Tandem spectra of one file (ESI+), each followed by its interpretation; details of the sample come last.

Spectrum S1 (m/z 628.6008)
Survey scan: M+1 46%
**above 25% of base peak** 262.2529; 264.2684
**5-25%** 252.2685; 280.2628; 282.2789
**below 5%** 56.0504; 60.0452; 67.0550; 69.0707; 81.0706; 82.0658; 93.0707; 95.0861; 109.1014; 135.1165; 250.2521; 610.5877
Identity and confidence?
[M+H-H2O]+ of Cer 42:3;O2, C42H79NO3 (rule-based lipid annotation). RT 3.2 min. CE 30.

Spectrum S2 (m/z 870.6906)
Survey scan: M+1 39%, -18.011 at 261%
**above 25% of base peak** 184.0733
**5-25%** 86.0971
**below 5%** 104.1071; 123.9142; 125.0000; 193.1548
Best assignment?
Level 3: PC 42:2 | C50H96NO8P | [M+H]+. RT 3.2 min. CE 30.

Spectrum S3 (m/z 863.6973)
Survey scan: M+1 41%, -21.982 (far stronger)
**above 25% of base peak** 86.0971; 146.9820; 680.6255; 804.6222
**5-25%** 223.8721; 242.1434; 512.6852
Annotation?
Ion C49H97N2NaO6P+, likely [M+Na]+ of C49H97N2O6P; structure open. Likely class: Sphingolipids. RT 3.2 min. CE 30.

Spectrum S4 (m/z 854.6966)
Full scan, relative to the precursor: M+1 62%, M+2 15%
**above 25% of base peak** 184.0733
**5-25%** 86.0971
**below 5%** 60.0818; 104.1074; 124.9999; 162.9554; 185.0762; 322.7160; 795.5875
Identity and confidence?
Level 3: PC O-42:3 | C50H96NO7P | [M+H]+. RT 3.2 min. CE 30.

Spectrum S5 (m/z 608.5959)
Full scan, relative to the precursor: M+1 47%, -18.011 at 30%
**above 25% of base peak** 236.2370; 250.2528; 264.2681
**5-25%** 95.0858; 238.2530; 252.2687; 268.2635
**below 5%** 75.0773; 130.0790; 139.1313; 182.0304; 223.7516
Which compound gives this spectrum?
Ion C39H78NO3+, likely [M+H]+ of C39H77NO3; structure open. Likely class: Sphingolipids. RT 3.2 min. CE 30.

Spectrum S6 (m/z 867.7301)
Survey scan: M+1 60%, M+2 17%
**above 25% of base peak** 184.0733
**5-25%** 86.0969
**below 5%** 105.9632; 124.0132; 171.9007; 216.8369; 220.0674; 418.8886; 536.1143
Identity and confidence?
[M+H]+ of SM 46:3;O2, C51H99N2O6P (rule-based lipid annotation). RT 3.2 min. CE 30.

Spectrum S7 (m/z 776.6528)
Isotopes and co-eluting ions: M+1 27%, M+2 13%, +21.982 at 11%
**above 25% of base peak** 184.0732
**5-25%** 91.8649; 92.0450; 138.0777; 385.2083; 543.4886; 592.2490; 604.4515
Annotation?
ether phosphatidylcholine; PC O-36:0; C44H90NO7P; [M+H]+. Only the total of carbons and double bonds is known. RT 3.2 min. CE 30.

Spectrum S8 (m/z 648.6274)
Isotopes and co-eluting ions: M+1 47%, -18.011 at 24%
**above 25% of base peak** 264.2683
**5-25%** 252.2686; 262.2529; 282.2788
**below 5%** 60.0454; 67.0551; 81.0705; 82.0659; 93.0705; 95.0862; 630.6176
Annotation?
Lipid: Cer 18:1;O2/24:1 (C42H81NO3, [M+H]+). RT 3.2 min. CE 30.

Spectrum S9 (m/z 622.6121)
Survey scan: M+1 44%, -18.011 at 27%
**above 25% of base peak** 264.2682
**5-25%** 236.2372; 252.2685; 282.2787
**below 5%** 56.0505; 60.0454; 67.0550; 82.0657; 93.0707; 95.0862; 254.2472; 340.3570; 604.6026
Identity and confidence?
Lipid: Cer 18:1;O2/22:0 (C40H79NO3, [M+H]+). RT 3.2 min. CE 30.

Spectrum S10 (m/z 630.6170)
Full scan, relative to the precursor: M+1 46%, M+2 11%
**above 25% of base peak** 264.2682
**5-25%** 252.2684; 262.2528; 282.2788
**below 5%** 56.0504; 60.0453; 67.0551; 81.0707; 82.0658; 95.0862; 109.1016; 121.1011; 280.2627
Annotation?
[M+H-H2O]+ of Cer 18:1;O2/24:1, C42H81NO3 (rule-based lipid annotation). RT 3.2 min. CE 30.

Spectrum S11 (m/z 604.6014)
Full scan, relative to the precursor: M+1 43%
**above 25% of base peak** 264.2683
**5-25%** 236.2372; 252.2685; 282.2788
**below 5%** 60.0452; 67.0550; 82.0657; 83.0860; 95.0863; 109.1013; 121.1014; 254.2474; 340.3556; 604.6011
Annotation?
ceramide; Cer 18:1;O2/22:0; C40H79NO3; [M+H-H2O]+. RT 3.2 min. CE 30.

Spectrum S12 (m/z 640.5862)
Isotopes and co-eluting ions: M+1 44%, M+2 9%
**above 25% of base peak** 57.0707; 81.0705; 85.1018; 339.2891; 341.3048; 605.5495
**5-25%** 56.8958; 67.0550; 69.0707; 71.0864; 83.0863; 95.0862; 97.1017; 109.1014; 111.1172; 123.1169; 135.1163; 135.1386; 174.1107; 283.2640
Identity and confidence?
Fragments are those of a diacylglycerol. Mass fits DG 18:0_18:1, C39H74O5, as [M+NH4]+. RT 3.2 min. CE 30.

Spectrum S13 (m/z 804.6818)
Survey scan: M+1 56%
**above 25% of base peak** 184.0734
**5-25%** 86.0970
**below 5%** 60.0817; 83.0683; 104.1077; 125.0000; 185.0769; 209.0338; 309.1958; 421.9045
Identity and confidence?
Level 3: PC O-38:0 | C46H94NO7P | [M+H]+. Only the total of carbons and double bonds is known. RT 3.3 min. CE 30.

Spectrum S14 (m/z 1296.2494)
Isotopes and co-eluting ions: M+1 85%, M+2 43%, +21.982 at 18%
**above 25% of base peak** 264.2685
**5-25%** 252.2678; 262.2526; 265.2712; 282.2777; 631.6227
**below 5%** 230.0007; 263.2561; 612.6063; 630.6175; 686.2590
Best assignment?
Lipid Cer 42:2;O2 (C42H81NO3, [2M+H]+); chains and positions are not fixed. This ion alone may not settle the call. RT 3.3 min. CE 30.

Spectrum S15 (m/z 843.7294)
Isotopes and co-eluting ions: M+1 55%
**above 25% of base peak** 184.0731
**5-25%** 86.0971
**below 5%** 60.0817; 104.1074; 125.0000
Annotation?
sphingomyelin; SM 44:1;O2; C49H99N2O6P; [M+H]+. RT 3.3 min. CE 30.

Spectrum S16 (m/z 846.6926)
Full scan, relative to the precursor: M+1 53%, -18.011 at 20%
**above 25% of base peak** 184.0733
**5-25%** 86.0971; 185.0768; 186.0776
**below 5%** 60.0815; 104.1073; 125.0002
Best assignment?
[M+H]+ of PC 40:0, C48H96NO8P (rule-based lipid annotation). Sum composition; the individual chains are not resolved. RT 3.3 min. CE 30.

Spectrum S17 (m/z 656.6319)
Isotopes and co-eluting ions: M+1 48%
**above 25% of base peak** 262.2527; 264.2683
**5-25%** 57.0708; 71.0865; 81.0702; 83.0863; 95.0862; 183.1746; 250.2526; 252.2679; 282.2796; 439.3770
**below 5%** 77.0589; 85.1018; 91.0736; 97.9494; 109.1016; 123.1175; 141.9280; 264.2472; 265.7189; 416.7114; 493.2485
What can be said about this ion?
Level 3: Cer 44:3;O2 | C44H83NO3 | [M+H-H2O]+. RT 3.3 min. CE 30.

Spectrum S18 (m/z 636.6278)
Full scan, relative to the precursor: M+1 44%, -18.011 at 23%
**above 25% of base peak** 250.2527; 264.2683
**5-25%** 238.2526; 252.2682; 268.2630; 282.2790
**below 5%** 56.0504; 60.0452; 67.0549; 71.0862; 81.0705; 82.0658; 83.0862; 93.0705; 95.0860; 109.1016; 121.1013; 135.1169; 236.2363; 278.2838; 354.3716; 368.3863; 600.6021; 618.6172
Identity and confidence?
Fragments are those of a ceramide. Mass fits Cer 41:1;O2, C41H81NO3, as [M+H]+. Sum composition; the individual chains are not resolved. RT 3.3 min. CE 30.

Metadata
Sample origin: Homo sapiens
Acquired on: Thermo Q Exactive Orbitrap
Extract: methanol
Clinical group: maple syrup urine disease
Method: reversed-phase C18, positive mode
Material: whole blood
Run details: chromatography: Reversed phase; Phenomenex Kinetex C18 (30 x 2.1mm,1.7um); sample source: Whole blood
Dataset: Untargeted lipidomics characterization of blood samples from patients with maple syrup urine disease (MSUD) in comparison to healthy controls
